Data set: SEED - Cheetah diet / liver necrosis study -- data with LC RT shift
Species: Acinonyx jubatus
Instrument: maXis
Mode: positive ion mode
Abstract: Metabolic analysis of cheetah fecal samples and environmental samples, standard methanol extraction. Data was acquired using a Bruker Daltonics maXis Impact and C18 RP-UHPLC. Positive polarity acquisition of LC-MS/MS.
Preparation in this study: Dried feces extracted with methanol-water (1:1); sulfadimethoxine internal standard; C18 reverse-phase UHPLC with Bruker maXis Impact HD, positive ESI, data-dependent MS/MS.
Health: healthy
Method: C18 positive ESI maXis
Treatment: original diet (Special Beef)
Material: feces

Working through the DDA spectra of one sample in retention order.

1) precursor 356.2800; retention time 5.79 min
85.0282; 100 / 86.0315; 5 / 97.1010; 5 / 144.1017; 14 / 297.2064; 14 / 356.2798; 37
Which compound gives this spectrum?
Level 3: CAR 13:1 | C20H37NO4 | [M+H]+.
Assigned peaks: 85.0282: C4H5O2+ | 97.1010: C7H13+ | 144.1017: C7H14NO2+ | 297.2064: C17H29O4+ loss of C3H9N | 356.2798: C20H38NO4+ (precursor)

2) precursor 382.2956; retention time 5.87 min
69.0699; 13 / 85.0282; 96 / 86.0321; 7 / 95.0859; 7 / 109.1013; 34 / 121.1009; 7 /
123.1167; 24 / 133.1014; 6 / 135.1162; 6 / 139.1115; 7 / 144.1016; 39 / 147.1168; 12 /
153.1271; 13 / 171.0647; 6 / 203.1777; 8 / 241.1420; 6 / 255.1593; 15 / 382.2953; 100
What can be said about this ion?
Ion formula C22H40NO4+; adduct and structure open. (p = 1.00).
Assigned peaks: 69.0699: C5H9+ | 85.0282: C4H5O2+ | 95.0859: C7H11+ | 109.1013: C8H13+ | 121.1009: C9H13+ | 123.1167: C9H15+ | 133.1014: C10H13+ | 135.1162: C10H15+ | 139.1115: C9H15O+ | 144.1016: C7H14NO2+ | 147.1168: C11H15+ | 153.1271: C10H17O+ | 171.0647: C8H11O4+ | 241.1420: C13H21O4+ | 255.1593: C14H23O4+ | 382.2953: C22H40NO4+ (precursor)

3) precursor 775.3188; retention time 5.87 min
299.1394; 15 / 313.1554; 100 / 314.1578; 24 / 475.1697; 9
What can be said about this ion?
Likely formula C40H46N4O12 ([M+H]+, ion C40H47N4O12+). (p = 0.97).
Assigned peaks: 299.1394: C17H19N2O3+ | 313.1554: C18H21N2O3+ | 475.1697: C23H27N2O9+

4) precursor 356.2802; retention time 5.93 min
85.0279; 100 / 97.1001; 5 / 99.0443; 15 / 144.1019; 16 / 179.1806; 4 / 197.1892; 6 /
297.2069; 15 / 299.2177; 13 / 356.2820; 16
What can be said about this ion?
CAR 13:1, C20H37NO4, [M+H]+; acylcarnitine by its class-specific fragments.
Assigned peaks: 85.0279: C4H5O2+ | 99.0443: C5H7O2+ | 144.1019: C7H14NO2+ | 197.1892: C13H25O+ | 297.2069: C17H29O4+ loss of C3H9N | 356.2820: C20H38NO4+ (precursor)

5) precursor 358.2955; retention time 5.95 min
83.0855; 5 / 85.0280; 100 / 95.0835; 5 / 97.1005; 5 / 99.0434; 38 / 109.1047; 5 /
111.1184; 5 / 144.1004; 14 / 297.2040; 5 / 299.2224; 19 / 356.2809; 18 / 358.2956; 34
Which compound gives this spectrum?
[M+H]+ of CAR 13:0, C20H39NO4 (rule-based lipid annotation).
Assigned peaks: 83.0855: C6H11+ | 85.0280: C4H5O2+ | 97.1005: C7H13+ | 99.0434: C5H7O2+ | 299.2224: C17H31O4+ loss of C3H9N | 358.2956: C20H40NO4+ (precursor)

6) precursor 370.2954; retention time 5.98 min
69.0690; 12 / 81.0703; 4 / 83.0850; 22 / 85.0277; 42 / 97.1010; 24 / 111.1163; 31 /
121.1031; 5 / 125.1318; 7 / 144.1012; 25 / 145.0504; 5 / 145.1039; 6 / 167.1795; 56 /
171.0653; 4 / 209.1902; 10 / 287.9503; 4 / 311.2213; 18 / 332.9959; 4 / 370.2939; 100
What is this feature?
Fragments are those of a acylcarnitine. Mass fits CAR 14:1, C21H39NO4, as [M+H]+.
Assigned peaks: 69.0690: C5H9+ | 81.0703: C6H9+ | 83.0850: C6H11+ | 85.0277: C4H5O2+ | 97.1010: C7H13+ | 111.1163: C8H15+ | 125.1318: C9H17+ | 144.1012: C7H14NO2+ | 167.1795: C12H23+ | 171.0653: C8H11O4+ | 209.1902: C14H25O+ | 311.2213: C18H31O4+ loss of C3H9N | 370.2939: C21H40NO4+ (precursor)

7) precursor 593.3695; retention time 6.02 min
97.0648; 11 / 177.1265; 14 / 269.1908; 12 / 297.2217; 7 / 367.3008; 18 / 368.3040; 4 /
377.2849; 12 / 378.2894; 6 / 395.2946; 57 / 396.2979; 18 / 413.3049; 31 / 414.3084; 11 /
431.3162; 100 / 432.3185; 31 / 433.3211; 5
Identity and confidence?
Likely formula C33H52O9 ([M+H]+, ion C33H53O9+). Likely class: Steroids and steroid derivatives. (p = 0.98).
Assigned peaks: 97.0648: C6H9O+ | 177.1265: C12H17O+ | 269.1908: C19H25O+ | 297.2217: C21H29O+ | 367.3008: C26H39O+ | 395.2946: C27H39O2+ | 413.3049: C27H41O3+ | 431.3162: C27H43O4+

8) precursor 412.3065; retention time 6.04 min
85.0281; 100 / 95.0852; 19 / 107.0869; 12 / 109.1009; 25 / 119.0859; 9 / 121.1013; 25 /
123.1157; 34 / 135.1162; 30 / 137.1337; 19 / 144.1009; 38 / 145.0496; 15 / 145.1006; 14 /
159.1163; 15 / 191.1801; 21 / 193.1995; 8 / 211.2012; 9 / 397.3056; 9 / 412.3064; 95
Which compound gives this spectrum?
acylcarnitine; CAR 16:2;O; C23H41NO5; [M+H]+.
Assigned peaks: 85.0281: C4H5O2+ | 95.0852: C7H11+ | 109.1009: C8H13+ | 119.0859: C9H11+ | 121.1013: C9H13+ | 123.1157: C9H15+ | 135.1162: C10H15+ | 144.1009: C7H14NO2+ | 145.0496: C6H9O4+ | 145.1006: C11H13+ | 159.1163: C12H15+ | 191.1801: C14H23+ | 412.3064: C23H42NO5+ (precursor)

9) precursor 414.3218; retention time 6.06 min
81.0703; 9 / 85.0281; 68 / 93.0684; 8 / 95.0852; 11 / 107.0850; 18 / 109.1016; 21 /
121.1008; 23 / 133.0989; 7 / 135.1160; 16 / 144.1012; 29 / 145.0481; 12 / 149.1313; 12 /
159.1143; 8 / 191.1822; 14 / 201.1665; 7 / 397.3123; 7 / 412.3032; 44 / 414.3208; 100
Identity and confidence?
Lipid: CAR 16:1;O (C23H43NO5, [M+H]+). The places of the oxygens and of any double bond are not determined.
Assigned peaks: 81.0703: C6H9+ | 85.0281: C4H5O2+ | 95.0852: C7H11+ | 107.0850: C8H11+ | 109.1016: C8H13+ | 121.1008: C9H13+ | 135.1160: C10H15+ | 144.1012: C7H14NO2+ | 414.3208: C23H44NO5+ (precursor)

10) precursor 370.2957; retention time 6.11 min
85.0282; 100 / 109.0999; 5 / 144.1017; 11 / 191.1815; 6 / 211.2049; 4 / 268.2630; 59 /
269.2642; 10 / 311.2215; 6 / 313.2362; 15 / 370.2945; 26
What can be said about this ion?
CAR 14:1, C21H39NO4, [M+H]+; acylcarnitine by its class-specific fragments.
Assigned peaks: 85.0282: C4H5O2+ | 144.1017: C7H14NO2+ | 211.2049: C14H27O+ | 268.2630: C17H34NO+ | 311.2215: C18H31O4+ loss of C3H9N | 313.2362: C18H33O4+ loss of C3H7N | 370.2945: C21H40NO4+ (precursor)

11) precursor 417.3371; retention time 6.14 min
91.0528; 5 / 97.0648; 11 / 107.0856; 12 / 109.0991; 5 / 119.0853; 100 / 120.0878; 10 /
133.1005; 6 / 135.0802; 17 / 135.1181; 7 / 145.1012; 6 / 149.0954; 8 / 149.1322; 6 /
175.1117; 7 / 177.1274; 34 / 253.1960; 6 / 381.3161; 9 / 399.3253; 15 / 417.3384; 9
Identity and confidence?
Ion formula C27H45O3+; adduct and structure open. (p = 0.99).
Assigned peaks: 97.0648: C6H9O+ | 107.0856: C8H11+ | 119.0853: C9H11+ | 133.1005: C10H13+ | 135.0802: C9H11O+ | 145.1012: C11H13+ | 149.0954: C10H13O+ | 149.1322: C11H17+ | 175.1117: C12H15O+ | 177.1274: C12H17O+ | 381.3161: C27H41O+ loss of 2 H2O | 399.3253: C27H43O2+ loss of H2O | 417.3384: C27H45O3+ (precursor)

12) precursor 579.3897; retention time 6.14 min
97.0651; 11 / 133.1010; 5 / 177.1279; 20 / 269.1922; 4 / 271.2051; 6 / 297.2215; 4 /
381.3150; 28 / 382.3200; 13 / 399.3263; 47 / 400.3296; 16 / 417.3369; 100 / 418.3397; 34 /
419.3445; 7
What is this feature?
Likely formula C33H54O8 ([M+H]+, ion C33H55O8+). (p = 0.97).
Assigned peaks: 97.0651: C6H9O+ | 133.1010: C10H13+ | 177.1279: C12H17O+ | 271.2051: C19H27O+ | 297.2215: C21H29O+ | 381.3150: C27H41O+ | 399.3263: C27H43O2+ | 417.3369: C27H45O3+

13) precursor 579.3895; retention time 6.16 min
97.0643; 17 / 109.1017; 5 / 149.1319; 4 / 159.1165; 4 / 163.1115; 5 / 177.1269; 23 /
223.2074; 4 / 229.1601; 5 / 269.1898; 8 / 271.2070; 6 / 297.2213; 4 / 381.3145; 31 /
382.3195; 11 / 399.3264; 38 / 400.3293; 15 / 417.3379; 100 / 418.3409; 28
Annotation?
Likely formula C33H54O8 ([M+H]+, ion C33H55O8+). (p = 0.97).
Assigned peaks: 97.0643: C6H9O+ | 109.1017: C8H13+ | 149.1319: C11H17+ | 159.1165: C12H15+ | 163.1115: C11H15O+ | 177.1269: C12H17O+ | 269.1898: C19H25O+ | 297.2213: C21H29O+ | 381.3145: C27H41O+ | 399.3264: C27H43O2+ | 417.3379: C27H45O3+

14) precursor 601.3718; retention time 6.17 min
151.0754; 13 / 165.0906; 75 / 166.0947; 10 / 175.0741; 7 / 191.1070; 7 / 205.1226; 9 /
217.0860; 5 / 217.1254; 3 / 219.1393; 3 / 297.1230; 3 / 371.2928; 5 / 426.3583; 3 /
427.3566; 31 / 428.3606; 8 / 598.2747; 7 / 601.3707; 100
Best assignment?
Likely formula C33H54O8 ([M+Na]+, ion C33H54NaO8+). This ion alone may not settle the call. (p = 0.91).
Assigned peaks: 151.0754: C9H11O2+ | 165.0906: C10H13O2+ | 191.1070: C12H15O2+ | 205.1226: C13H17O2+ | 217.0860: C13H13O3+ | 427.3566: C29H47O2+ | 601.3707: C33H54NaO8+ (precursor)

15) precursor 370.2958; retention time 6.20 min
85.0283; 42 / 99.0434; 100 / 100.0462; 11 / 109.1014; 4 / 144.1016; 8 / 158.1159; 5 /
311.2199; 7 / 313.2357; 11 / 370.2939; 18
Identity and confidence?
[M+H]+ of CAR 14:1, C21H39NO4 (rule-based lipid annotation). Double-bond position and branching are not determined.
Assigned peaks: 85.0283: C4H5O2+ | 99.0434: C5H7O2+ | 109.1014: C8H13+ | 144.1016: C7H14NO2+ | 311.2199: C18H31O4+ loss of C3H9N | 313.2357: C18H33O4+ loss of C3H7N | 370.2939: C21H40NO4+ (precursor)

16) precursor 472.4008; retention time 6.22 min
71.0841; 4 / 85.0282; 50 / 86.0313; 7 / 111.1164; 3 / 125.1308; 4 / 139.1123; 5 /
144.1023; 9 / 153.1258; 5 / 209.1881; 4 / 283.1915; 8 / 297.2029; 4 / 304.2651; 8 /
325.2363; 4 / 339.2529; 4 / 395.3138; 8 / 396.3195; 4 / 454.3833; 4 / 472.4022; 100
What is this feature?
Level 3: CAR 20:0;O | C27H53NO5 | [M+H]+.
Assigned peaks: 85.0282: C4H5O2+ | 111.1164: C8H15+ | 139.1123: C9H15O+ | 144.1023: C7H14NO2+ | 395.3138: C24H43O4+ loss of C3H11NO | 472.4022: C27H54NO5+ (precursor)

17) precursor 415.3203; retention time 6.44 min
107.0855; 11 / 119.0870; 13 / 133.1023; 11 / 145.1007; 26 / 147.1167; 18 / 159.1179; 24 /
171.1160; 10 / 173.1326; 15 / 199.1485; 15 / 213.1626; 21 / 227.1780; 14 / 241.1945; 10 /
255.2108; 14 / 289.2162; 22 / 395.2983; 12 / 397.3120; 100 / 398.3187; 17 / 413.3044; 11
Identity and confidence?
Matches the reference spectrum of trihydroxycholestanoic acid. Formula C27H46O5, ion [M+H-2H2O]+, structure CC12C(O)CC3C(C(O)CC4CC(O)CCC43C)C1CCC2C(C)CCCC(C)C(=O)O.
Assigned peaks: 107.0855: C8H11+ | 145.1007: C11H13+ | 147.1167: C11H15+ | 171.1160: C13H15+ | 173.1326: C13H17+ | 199.1485: C15H19+ | 213.1626: C16H21+ | 241.1945: C18H25+ | 255.2108: C19H27+ | 289.2162: C19H29O2+

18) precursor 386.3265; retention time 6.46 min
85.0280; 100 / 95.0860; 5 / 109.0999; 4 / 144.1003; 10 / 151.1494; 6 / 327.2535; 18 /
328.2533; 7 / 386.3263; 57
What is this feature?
acylcarnitine; CAR 15:0; C22H43NO4; [M+H]+.
Assigned peaks: 85.0280: C4H5O2+ | 95.0860: C7H11+ | 327.2535: C19H35O4+ loss of C3H9N | 386.3263: C22H44NO4+ (precursor)

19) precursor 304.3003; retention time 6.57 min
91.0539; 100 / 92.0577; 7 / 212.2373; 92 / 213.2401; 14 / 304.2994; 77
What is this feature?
Benzododecinium, CCCCCCCCCCCC[N+](C)(C)Cc1ccccc1 or a close isomer (C21H38N, [M]+). Likely class: Benzene and substituted derivatives. (p = 0.96).
Assigned peaks: 91.0539: C7H7+ | 212.2373: C14H30N+ loss of C7H8 | 304.2994: C21H38N+ (precursor)
Candidates for C21H38N [M]+, with the chance of each: Benzododecinium, CCCCCCCCCCCC[N+](C)(C)Cc1ccccc1 (0.96) | other (0.04)

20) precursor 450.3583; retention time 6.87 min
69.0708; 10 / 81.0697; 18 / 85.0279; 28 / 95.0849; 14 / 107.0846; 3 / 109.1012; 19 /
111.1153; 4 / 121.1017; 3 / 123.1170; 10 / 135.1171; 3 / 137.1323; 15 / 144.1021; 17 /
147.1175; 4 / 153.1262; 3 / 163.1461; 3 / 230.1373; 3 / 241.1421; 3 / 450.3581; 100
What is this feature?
Ion formula C27H48NO4+; adduct and structure open. (p = 1.00).
Assigned peaks: 81.0697: C6H9+ | 85.0279: C4H5O2+ | 95.0849: C7H11+ | 107.0846: C8H11+ | 109.1012: C8H13+ | 121.1017: C9H13+ | 123.1170: C9H15+ | 135.1171: C10H15+ | 137.1323: C10H17+ | 144.1021: C7H14NO2+ | 147.1175: C11H15+ | 230.1373: C11H20NO4+ | 241.1421: C13H21O4+ | 450.3581: C27H48NO4+ (precursor)

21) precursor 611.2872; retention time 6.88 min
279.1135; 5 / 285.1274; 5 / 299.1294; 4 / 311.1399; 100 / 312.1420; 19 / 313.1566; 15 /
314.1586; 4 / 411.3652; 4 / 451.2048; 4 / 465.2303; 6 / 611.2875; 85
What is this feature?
Likely formula C35H38N4O6 ([M+H]+, ion C35H39N4O6+). (p = 0.98).
Assigned peaks: 279.1135: C17H15N2O2+ | 285.1274: C21H17O+ | 299.1294: C19H15N4+ | 311.1399: C18H19N2O3+ | 313.1566: C21H19N3+• | 611.2875: C35H39N4O6+ (precursor)
Candidates for C35H38N4O6 [M+H]+, with the chance of each: C=CC1=C(C)C(C=c2[nH]c(=Cc3[nH]c(C=C4NC(=O)C(C)=C4C=C)c(C)c3CCC(=O)OC)c(CCC(=O)OC)c2C)=NC1=O (0.30) | C=CC1=C(C)C(C=C2NC(=O)C(CCC(=O)OC)=C2C)=NC1=Cc1[nH]c(C=C2NC(=O)C(CCC(=O)OC)=C2C)c(C=C)c1C (0.04) | C=CC1=C(C)C(=O)NC1=Cc1[nH]c(C=c2[nH]c(=CC3=NC(=O)C(C)=C3C=C)c(C)c2CCC(=O)OC)c(CCC(=O)OC)c1C (0.03) | other (0.63)

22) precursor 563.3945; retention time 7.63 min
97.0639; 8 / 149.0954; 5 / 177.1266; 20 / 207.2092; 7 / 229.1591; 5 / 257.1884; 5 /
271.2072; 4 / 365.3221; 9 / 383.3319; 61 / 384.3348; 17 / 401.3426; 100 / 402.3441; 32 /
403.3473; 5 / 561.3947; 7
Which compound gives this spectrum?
Likely formula C33H54O7 ([M+H]+, ion C33H55O7+). (p = 0.96).
Assigned peaks: 97.0639: C6H9O+ | 149.0954: C10H13O+ | 177.1266: C12H17O+ | 229.1591: C16H21O+ | 383.3319: C27H43O+ | 401.3426: C27H45O2+

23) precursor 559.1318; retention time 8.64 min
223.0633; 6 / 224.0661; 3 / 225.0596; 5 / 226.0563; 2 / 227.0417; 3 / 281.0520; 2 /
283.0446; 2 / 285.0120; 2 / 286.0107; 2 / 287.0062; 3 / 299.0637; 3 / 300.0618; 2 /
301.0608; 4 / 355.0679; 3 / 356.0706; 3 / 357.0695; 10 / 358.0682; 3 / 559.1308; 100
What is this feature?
No annotation.

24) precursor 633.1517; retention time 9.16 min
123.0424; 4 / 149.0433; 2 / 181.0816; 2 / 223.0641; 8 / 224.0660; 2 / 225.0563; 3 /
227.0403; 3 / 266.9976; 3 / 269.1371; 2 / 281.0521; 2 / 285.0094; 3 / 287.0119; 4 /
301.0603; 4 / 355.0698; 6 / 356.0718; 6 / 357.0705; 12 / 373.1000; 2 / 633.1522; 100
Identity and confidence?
Unknown.

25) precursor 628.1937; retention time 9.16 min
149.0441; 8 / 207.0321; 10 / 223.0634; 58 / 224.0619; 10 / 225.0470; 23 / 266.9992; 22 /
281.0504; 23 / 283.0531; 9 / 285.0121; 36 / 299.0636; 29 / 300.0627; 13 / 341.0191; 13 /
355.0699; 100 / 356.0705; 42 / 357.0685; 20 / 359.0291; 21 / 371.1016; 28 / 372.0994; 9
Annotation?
No confident match or formula.

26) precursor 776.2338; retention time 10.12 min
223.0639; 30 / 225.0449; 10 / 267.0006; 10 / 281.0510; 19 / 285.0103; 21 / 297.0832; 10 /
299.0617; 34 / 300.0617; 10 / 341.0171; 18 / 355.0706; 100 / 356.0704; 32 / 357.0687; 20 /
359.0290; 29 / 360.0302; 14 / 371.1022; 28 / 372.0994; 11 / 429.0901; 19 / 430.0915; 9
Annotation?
Unknown.

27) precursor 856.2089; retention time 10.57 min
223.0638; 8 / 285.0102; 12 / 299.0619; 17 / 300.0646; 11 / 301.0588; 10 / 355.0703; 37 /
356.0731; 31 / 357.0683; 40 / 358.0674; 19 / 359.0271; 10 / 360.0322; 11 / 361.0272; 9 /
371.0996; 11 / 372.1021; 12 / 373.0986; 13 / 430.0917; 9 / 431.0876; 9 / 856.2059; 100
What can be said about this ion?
Unknown.

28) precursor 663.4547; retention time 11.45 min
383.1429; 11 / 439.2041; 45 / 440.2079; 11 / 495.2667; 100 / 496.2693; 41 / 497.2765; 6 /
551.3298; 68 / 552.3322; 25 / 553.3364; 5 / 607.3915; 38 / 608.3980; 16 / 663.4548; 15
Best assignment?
Level 2: Tris(2,4-di-tert-butylphenyl)phosphate | C42H63O4P | [M+H]+ | CC(C)(C)c1ccc(OP(=O)(Oc2ccc(C(C)(C)C)cc2C(C)(C)C)Oc2ccc(C(C)(C)C)cc2C(C)(C)C)c(C(C)(C)C)c1.
Assigned peaks: 439.2041: C26H32O4P+ | 495.2667: C30H40O4P+ | 551.3298: C34H48O4P+ | 607.3915: C38H56O4P+ loss of C4H8 | 608.3980: C38H57O4P+• | 663.4548: C42H64O4P+ (precursor)

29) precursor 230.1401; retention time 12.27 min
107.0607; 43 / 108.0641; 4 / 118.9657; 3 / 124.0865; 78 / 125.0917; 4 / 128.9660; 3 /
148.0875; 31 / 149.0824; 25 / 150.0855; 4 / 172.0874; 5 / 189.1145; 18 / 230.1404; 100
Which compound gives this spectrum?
Ion formula C12H16N5+; adduct and structure open. Likely class: Diazines. (p = 1.00).
Assigned peaks: 107.0607: C6H7N2+ | 124.0865: C6H10N3+ | 148.0875: C8H10N3+ loss of C4H6N2 | 149.0824: C7H9N4+ loss of C5H7N | 172.0874: C10H10N3+ loss of C2H6N2 | 230.1404: C12H16N5+ (precursor)
